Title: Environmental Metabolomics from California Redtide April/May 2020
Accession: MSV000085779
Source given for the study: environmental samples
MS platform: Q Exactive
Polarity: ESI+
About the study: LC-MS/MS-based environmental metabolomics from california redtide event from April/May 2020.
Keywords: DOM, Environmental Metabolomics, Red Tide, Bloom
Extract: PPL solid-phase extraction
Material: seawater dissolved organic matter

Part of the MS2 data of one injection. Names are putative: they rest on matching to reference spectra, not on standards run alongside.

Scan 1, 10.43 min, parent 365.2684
{81.0705  39 (C6H9+), 95.0860  76 (C7H11+), 107.0859  54 (C8H11+), 109.1015  100 (C8H13+), 119.0858  37 (C9H11+), 121.1014  62, 123.0806  91, 123.1170  46, 133.1013  36, 135.1169  35}
Assignment: The ion is C22H37O4+.

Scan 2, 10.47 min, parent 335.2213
{81.0704  21 (C6H9+), 95.0860  46 (C7H11+), 107.0859  25 (C8H11+), 109.1015  63 (C8H13+), 119.0857  22 (C9H11+), 121.1013  37, 123.0806  100, 123.1169  24, 139.0753  37 (C8H11O2+), 335.2193  40 (C20H31O4+ precursor)}
Assignment: The ion is C20H31O4+.

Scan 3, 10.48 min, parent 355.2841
{81.0705  39 (C6H9+), 83.0861  35 (C6H11+), 95.0860  72 (C7H11+), 107.0859  42 (C8H11+), 109.1015  100 (C8H13+), 121.1014  51, 123.0806  49, 123.1170  57, 149.1325  30 (C11H17+), 319.2626  44}
Assignment: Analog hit: FA 20:2 | [M+H]+ | delta +46.0055 | +CH2O2. Formula C21H38O4, [M+H]+. The formula is firmer than the structure.

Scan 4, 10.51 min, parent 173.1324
{95.0860  5 (C7H11+ (loss of C6H6)), 119.0857  7 (C9H11+ (loss of C4H6)), 131.0856  16 (C10H11+ (loss of C3H6)), 133.1012  2, 137.0962  2, 143.0854  7 (C11H11+ (loss of C2H6)), 144.0931  2, 145.1012  11 (C11H13+ (loss of C2H4)), 158.1090  35 (C12H14+•), 173.1325  100 (C13H17+ precursor)}
Assignment: The ion is C13H17+.

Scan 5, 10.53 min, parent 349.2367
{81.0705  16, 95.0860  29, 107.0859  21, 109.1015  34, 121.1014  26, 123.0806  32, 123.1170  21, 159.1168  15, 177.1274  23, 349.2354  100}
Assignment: Unassigned.

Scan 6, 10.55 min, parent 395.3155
{81.0705  29 (C6H9+), 95.0860  68 (C7H11+), 107.0859  44 (C8H11+), 109.1015  89 (C8H13+), 119.0858  29 (C9H11+), 121.1014  55, 123.0807  100, 123.1170  52, 133.1013  28, 135.1169  29}
Assignment: The ion is C24H43O4+.

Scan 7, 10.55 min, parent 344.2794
{95.0860  19 (C7H11+), 109.1015  23 (C8H13+), 111.0807  15 (C7H11O+), 121.1014  14, 151.1118  13 (C10H15O+), 259.2056  15 (C18H27O+ (loss of CH11NO3)), 277.2161  100 (C18H29O2+ (loss of CH9NO2)), 295.2266  100, 309.2420  13, 313.2372  21}
Assignment: Ion C19H38NO4+, likely [M+NH4]+ of C19H34O4; structure open.

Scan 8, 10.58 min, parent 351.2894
{81.0705  38 (C6H9+), 83.0861  38 (C6H11+), 95.0860  76 (C7H11+), 107.0859  44 (C8H11+), 109.1015  100 (C8H13+), 121.1014  72, 123.0807  85, 123.1170  69, 137.0961  70, 155.1066  38}
Assignment: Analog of FA 18:2;O; mass difference +54.0470, +C4H6. Ion C22H39O3+, neutral C22H38O3. Treat the relationship as a lead only.

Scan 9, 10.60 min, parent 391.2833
{95.0860  28 (C7H11+), 107.0859  21 (C8H11+), 109.1015  31 (C8H13+), 119.0857  17 (C9H11+), 121.1014  26, 123.0807  59, 123.1170  20, 137.0961  20, 149.0233  41, 391.2844  100 (C24H39O4+ precursor)}
Assignment: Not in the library, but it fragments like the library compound (CC1=C(CCC(C)CC(=O)O)C2(C)CCCC(C)(C)C2C(=O)C1) offset by +70.0419 = +C4H6O. So [M+H]+ of C24H38O4. The scaffold is a hypothesis.

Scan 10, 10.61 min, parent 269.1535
{105.0702  7 (C8H9+), 109.1015  4, 123.0806  5, 133.0648  54 (C9H9O+), 135.0804  9, 157.1011  6 (C12H13+), 163.0752  100 (C10H11O2+), 223.1483  5 (C17H19+ (loss of CH2O2)), 227.1429  11 (C16H19O+ (loss of C2H2O)), 269.1534  92 (C18H21O2+ precursor)}
Assignment: The ion is C18H21O2+.

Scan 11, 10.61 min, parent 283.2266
{81.0705  50 (C6H9+), 85.0654  36 (C5H9O+), 95.0860  100 (C7H11+), 107.0859  46 (C8H11+), 109.1015  92 (C8H13+), 121.1014  42, 125.0962  35 (C8H13O+), 135.1169  70, 175.1481  61, 251.2004  54 (C16H27O2+ (loss of CH4O))}
Assignment: The ion is C17H31O3+.

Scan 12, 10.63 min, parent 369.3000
{81.0704  43 (C6H9+), 83.0861  39 (C6H11+), 95.0860  77 (C7H11+), 107.0858  39 (C8H11+), 109.1015  100 (C8H13+), 121.1013  59, 123.0806  44, 123.1170  74, 137.0961  44, 333.2780  47}
Assignment: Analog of FA 18:2; mass difference +88.0524, +C4H8O2. That gives C22H40O4 ([M+H]+). Treat the relationship as a lead only.

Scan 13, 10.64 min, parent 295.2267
{81.0705  41 (C6H9+), 83.0861  38 (C6H11+), 95.0860  80 (C7H11+), 107.0859  52 (C8H11+), 109.1015  88 (C8H13+), 119.0858  39 (C9H11+), 121.1014  68, 123.0807  100, 123.1170  40, 277.2162  41 (C18H29O2+ (loss of H2O))}
Assignment: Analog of FA 18:4; mass difference +18.0106, +H2O. Ion formula C18H31O3+. The scaffold is a hypothesis.

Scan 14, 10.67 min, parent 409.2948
{81.0705  28 (C6H9+), 95.0860  58 (C7H11+), 107.0859  38 (C8H11+), 109.0652  26 (C7H9O+), 109.1016  68 (C8H13+), 121.1015  48, 123.0807  100, 123.1170  43, 135.1170  26, 137.0962  31}
Assignment: The ion is C24H41O5+.

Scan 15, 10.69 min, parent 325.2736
{81.0705  33 (C6H9+), 85.0654  21 (C5H9O+), 95.0860  69 (C7H11+), 107.0859  26 (C8H11+), 109.1015  100 (C8H13+), 121.1014  39, 123.0807  28, 123.1170  57, 135.1169  23, 137.1326  23 (C10H17+)}
Assignment: The ion is C20H37O3+.

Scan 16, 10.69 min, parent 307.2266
{95.0860  78 (C7H11+), 107.0859  46 (C8H11+), 109.1015  100 (C8H13+), 119.0858  40 (C9H11+), 121.1014  53, 123.0807  48, 123.1170  50, 135.1169  75, 175.1483  49 (C13H19+), 307.2261  43 (C19H31O3+ precursor)}
Assignment: The ion is C19H31O3+.

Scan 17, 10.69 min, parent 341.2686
{81.0705  48 (C6H9+), 83.0861  53 (C6H11+), 95.0861  81 (C7H11+), 97.1017  63 (C7H13+), 107.0859  46 (C8H11+), 109.1016  100 (C8H13+), 121.1014  60, 123.1170  46, 137.0962  47, 291.2320  49 (C19H31O2+ (loss of CH6O2))}
Assignment: Ion C20H37O4+, likely [M+H]+ of C20H36O4; structure open.

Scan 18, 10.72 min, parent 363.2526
{95.0860  61 (C7H11+), 107.0859  41 (C8H11+), 109.1015  73 (C8H13+), 119.0857  31 (C9H11+), 121.1014  44, 123.0807  76, 123.1170  36, 133.1012  32, 289.2162  31, 363.2516  100 (C22H35O4+ precursor)}
Assignment: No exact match. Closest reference: 5-(1,2,4a,5-tetramethyl-7-oxo-3,4,8,8a-tetrahydro-2H-naphthalen-1-yl)-3-methylpentanoic acid, CC1=CC(=O)CC2C1(C)CCC(C)C2(C)CCC(C)CC(=O)O ([M+H]+ 321.2424), shifted by +42.0106 (+C2H2O). So [M+H]+ of C22H34O4. The scaffold is a hypothesis.

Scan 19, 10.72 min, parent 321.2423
{81.0705  37 (C6H9+), 95.0860  69 (C7H11+), 107.0859  45 (C8H11+), 109.0652  40 (C7H9O+), 109.1015  100 (C8H13+), 121.1014  49, 123.0806  80, 123.1170  54, 149.1325  34 (C11H17+), 321.2425  39 (C20H33O3+ precursor)}
Assignment: The ion is C20H33O3+.

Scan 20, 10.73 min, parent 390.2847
{95.0860  33 (C7H11+), 97.0653  34 (C6H9O+), 101.0601  36 (C5H9O2+), 109.1015  28 (C8H13+), 111.0444  100 (C6H7O2+), 115.0756  60 (C6H11O2+), 121.1014  28, 129.0548  55 (C6H9O3+), 143.0704  61 (C7H11O3+), 161.0810  67 (C7H13O4+)}
Assignment: Ion C20H40NO6+, likely [M+NH4]+ of C20H36O6; structure open. Class: Fatty Acyls.

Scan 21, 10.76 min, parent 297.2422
{81.0705  29 (C6H9+), 85.0654  35 (C5H9O+), 95.0860  57 (C7H11+), 107.0859  32 (C8H11+), 109.1015  100 (C8H13+), 121.1014  35, 123.0807  28, 123.1170  32, 149.1326  31 (C11H17+), 163.1481  27 (C12H19+)}
Assignment: The ion is C18H33O3+.

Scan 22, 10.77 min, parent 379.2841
{81.0705  25 (C6H9+), 95.0860  50 (C7H11+), 107.0859  38 (C8H11+), 109.1015  59 (C8H13+), 119.0857  29 (C9H11+), 121.1014  44, 123.0806  100, 123.1170  39, 133.1013  25, 149.1325  21 (C11H17+)}
Assignment: The ion is C23H39O4+.

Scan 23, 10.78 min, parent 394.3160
{85.1018  42 (C6H13+), 87.0446  96 (C4H7O2+), 89.0603  85 (C4H9O2+), 103.0394  100 (C4H7O3+), 103.0758  38 (C5H11O2+), 123.0806  49, 147.1016  47 (C7H15O3+), 163.0966  70 (C7H15O4+), 195.1228  38 (C8H19O5+), 377.3285  26}
Assignment: Ion C20H44NO6+, likely [M+NH4]+ of C20H40O6; structure open.
Possible structures for C20H40O6 [M+NH4]+ (probability): 2-[2-[2-(2-dodecoxyethoxy)ethoxy]ethoxy]acetic acid, CCCCCCCCCCCCOCCOCCOCCOCC(=O)O, p=0.37; something else, p=0.63

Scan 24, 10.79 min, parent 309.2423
{81.0704  41 (C6H9+), 95.0860  82 (C7H11+), 107.0858  53 (C8H11+), 109.1015  96 (C8H13+), 111.0807  42 (C7H11O+), 121.1013  60, 123.0806  89, 123.1170  47, 135.1169  38, 277.2161  100 (C18H29O2+ (loss of CH4O))}
Assignment: The ion is C19H33O3+.

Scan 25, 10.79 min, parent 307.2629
{83.0861  27 (C6H11+), 85.0653  39 (C5H9O+), 95.0860  54 (C7H11+), 107.0859  46 (C8H11+), 109.1015  100 (C8H13+), 121.1013  45, 123.1170  78, 125.0962  31 (C8H13O+), 135.1169  34, 149.1325  34 (C11H17+)}
Assignment: Ion C20H35O2+, likely [M+H]+ of C20H34O2; structure open.

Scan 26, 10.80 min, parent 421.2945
{95.0860  62 (C7H11+), 107.0858  45 (C8H11+), 109.0652  32 (C7H9O+), 109.1015  73 (C8H13+), 119.0858  36 (C9H11+), 121.1014  54, 123.0806  100, 123.1170  38, 133.1012  37, 421.2889  33}
Assignment: The ion is C25H41O5+.

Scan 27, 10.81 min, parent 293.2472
{81.0704  43 (C6H9+), 85.0654  30 (C5H9O+), 95.0860  85 (C7H11+), 107.0859  43 (C8H11+), 109.1015  100 (C8H13+), 119.0858  29 (C9H11+), 121.1014  57, 123.0807  81, 123.1170  70, 135.1170  35}
Assignment: Ion C19H33O2+, likely [M+H]+ of C19H32O2; structure open. Class: Fatty Acyls.

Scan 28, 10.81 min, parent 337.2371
{81.0705  43 (C6H9+), 95.0860  82 (C7H11+), 107.0859  51 (C8H11+), 109.1015  93 (C8H13+), 119.0858  39 (C9H11+), 121.1014  81, 123.0807  100, 123.1170  62, 135.1169  35, 221.1534  46 (C14H21O2+)}
Assignment: The ion is C20H33O4+.

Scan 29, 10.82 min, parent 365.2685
{81.0705  47 (C6H9+), 95.0860  94 (C7H11+), 107.0858  50 (C8H11+), 109.0651  38 (C7H9O+), 109.1015  100 (C8H13+), 121.1014  65, 123.0806  85, 123.1170  55, 133.1012  40, 135.1170  39}
Assignment: The ion is C22H37O4+.

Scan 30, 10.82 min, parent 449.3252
{95.0860  39 (C7H11+), 97.0653  25 (C6H9O+), 107.0859  30 (C8H11+), 109.0652  26 (C7H9O+), 109.1015  48 (C8H13+), 119.0858  23 (C9H11+), 121.1014  34, 123.0807  100, 137.0961  26, 449.3243  28 (C27H45O5+ precursor)}
Assignment: The ion is C27H45O5+. This ion alone may not settle the call.

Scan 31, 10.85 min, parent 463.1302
{91.0580  17 (C4H11S+), 123.0806  14, 167.0554  18, 223.0635  65, 225.0428  61, 227.0220  16, 281.0508  14 (C16H11NO2S+•), 285.0094  13, 299.0615  100 (C16H13NO3S+•), 355.0699  19 (C19H10F3N2O2+)}
Assignment: [M+H-2H2O]+ of C23H25F3N2O5S; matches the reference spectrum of OC(=O)C1Cc2cccc(S(=O)(=O)N3C(C)CN(c4ccc(OC(F)(F)F)cc4)CC3C)c2C1. Stereochemistry is not determined.

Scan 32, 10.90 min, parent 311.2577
{81.0704  26 (C6H9+), 85.0653  28 (C5H9O+), 95.0860  54 (C7H11+), 107.0859  30 (C8H11+), 109.1015  100 (C8H13+), 121.1013  45, 123.0807  36, 123.1170  59, 149.1325  34 (C11H17+), 177.1638  28 (C13H21+)}
Assignment: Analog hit: FA 18:2;O | [M+H]+ | delta +14.0157 | +CH2. Formula C19H34O3, [M+H]+. Suggests one more CH2 (methylated form or homolog). The scaffold is a hypothesis.

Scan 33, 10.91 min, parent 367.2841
{81.0705  38 (C6H9+), 95.0860  72 (C7H11+), 107.0859  42 (C8H11+), 109.1015  100 (C8H13+), 121.1014  48, 123.0806  65, 123.1170  46, 133.1012  30, 135.1169  28, 335.2578  45}
Assignment: The ion is C22H39O4+.

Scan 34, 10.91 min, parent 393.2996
{95.0860  34 (C7H11+), 107.0859  24 (C8H11+), 109.1015  46 (C8H13+), 119.0858  20 (C9H11+), 121.1014  39, 123.0806  100, 123.1170  24, 133.1011  18, 135.1168  18, 137.0962  23}
Assignment: The ion is C24H41O4+.

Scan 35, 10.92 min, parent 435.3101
{95.0860  19 (C7H11+), 107.0859  14 (C8H11+), 109.1015  21 (C8H13+), 119.0857  12 (C9H11+), 121.1014  25, 123.0807  100, 123.1168  11, 133.1013  11, 137.0960  12, 181.1224  11 (C11H17O2+)}
Assignment: Ion formula probably C26H43O5+.

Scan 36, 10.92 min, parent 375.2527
{95.0860  54 (C7H11+), 107.0860  35 (C8H11+), 109.0651  31 (C7H9O+), 109.1015  67 (C8H13+), 119.0857  44 (C9H11+), 121.1013  58, 123.0807  100, 123.1171  31, 137.0959  39, 375.2494  41}
Assignment: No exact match. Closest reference: a known compound, CC(C(=O)O)C1CCC2(C)C3C(=O)C=C4C(CCC(=O)C4(C)C)C3(C)CCC12C ([M+H]+ 401.2686), shifted by -26.0157 (-C2H2). That gives C23H34O4 ([M+H]+). The formula is firmer than the structure.

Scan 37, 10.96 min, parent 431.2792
{95.0860  35 (C7H11+), 107.0860  21 (C8H11+), 109.0652  24 (C7H9O+), 109.1018  37 (C8H13+), 121.1014  29, 123.0807  100, 123.1169  18, 133.1011  18, 137.0964  19, 159.1165  17 (C12H15+)}
Assignment: The ion is C26H39O5+.

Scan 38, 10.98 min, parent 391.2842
{95.0860  62 (C7H11+), 107.0859  32 (C8H11+), 109.1014  58 (C8H13+), 119.0859  29 (C9H11+), 121.1016  41, 123.0807  100, 123.1170  36, 133.1015  31, 149.0235  71 (C8H5O3+), 329.1666  38}
Assignment: Ion C24H39O4+, likely [M+H]+ of C24H38O4; structure open.
